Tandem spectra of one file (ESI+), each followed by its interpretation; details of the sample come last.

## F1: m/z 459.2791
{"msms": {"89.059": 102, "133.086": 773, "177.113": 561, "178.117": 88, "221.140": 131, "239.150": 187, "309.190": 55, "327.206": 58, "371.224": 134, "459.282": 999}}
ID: Ion formula C20H43O11+; adduct and structure open. Retention time: 162 s.
Peak assignments: 89.059 = C4H9O2+ | 133.086 = C6H13O3+ | 177.113 = C8H17O4+ | 221.140 = C10H21O5+ | 239.150 = C10H23O6+ | 309.190 = C14H29O7+ | 371.224 = C16H35O9+ | 459.282 = precursor

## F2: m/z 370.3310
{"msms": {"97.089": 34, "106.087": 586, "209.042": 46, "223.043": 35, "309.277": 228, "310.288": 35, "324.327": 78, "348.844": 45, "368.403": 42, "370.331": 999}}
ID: Ion formula C22H44NO3+; adduct and structure open. Retention time: 409 s.
Peak assignments: 106.087 = C4H12NO2+ | 309.277 = C20H37O2+ | 324.327 = C21H42NO+ | 370.331 = precursor

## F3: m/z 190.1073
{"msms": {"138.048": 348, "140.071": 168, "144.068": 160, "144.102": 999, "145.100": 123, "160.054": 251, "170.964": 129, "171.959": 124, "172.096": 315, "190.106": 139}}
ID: Ion formula C8H16NO4+; adduct and structure open. Retention time: 123 s.
Peak assignments: 140.071 = C7H10NO2+ | 144.102 = C7H14NO2+ | 172.096 = C8H14NO3+ | 190.106 = precursor

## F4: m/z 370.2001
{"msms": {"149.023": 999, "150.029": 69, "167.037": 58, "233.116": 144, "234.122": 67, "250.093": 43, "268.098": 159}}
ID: Ion formula C22H28NO4+; adduct and structure open. Class: Benzene and substituted derivatives. Retention time: 389 s.
Peak assignments: 149.023 = C8H5O3+ | 233.116 = C14H17O3+ | 268.098 = C16H14NO3+

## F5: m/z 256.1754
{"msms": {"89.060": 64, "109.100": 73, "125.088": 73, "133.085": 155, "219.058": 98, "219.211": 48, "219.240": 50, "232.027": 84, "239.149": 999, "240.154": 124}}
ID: Ion formula C10H26NO6+; adduct and structure open. Another ion of the same compound would help confirm this. Retention time: 108 s.
Peak assignments: 89.060 = C4H9O2+ | 109.100 = C8H13+ | 133.085 = C6H13O3+ | 239.149 = C10H23O6+

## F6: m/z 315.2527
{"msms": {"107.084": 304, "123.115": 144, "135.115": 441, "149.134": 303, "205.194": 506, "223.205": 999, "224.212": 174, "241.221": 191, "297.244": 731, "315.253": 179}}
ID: Ion C18H35O4+, likely [M+H]+ of C18H34O4; structure open. Retention time: 385 s.
Peak assignments: 107.084 = C8H11+ | 123.115 = C9H15+ | 149.134 = C11H17+ | 205.194 = C15H25+ | 223.205 = C15H27O+ | 297.244 = C18H33O3+ | 315.253 = precursor

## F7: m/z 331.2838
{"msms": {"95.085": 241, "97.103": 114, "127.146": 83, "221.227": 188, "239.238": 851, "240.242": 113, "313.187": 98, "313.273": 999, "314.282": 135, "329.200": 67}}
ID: C19H38O4, [M+H]+: MG 16:0 or an isomer (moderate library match). The isomer Ceratodictyol fits about as well. Retention time: 433 s.
Peak assignments: 95.085 = C7H11+ | 97.103 = C7H13+ | 221.227 = C16H29+ | 239.238 = C16H31O+ | 313.273 = C19H37O3+

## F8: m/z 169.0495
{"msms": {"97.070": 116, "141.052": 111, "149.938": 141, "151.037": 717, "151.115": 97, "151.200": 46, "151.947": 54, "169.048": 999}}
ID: Ion C8H9O4+, likely [M+H]+ of C8H8O4; structure open. Retention time: 204 s.
Peak assignments: 151.037 = C8H7O3+ | 169.048 = precursor
Structure candidates for C8H8O4 [M+H]+, most likely first: 3-Methoxysalicylic acid, COc1cccc(C(=O)O)c1O, p=0.30 | 5-methoxysalicylic acid, COc1ccc(O)c(C(=O)O)c1, p=0.06 | something else, p=0.64

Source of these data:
Sample origin: Homo sapiens
Mass spectrometer: maXis
Method: C18 reverse phase, ESI positive, maXis
Material: facial skin swab
Clinical group: healthy
Extract: ethanol-water 1:1
Title: Shiseido skin samples
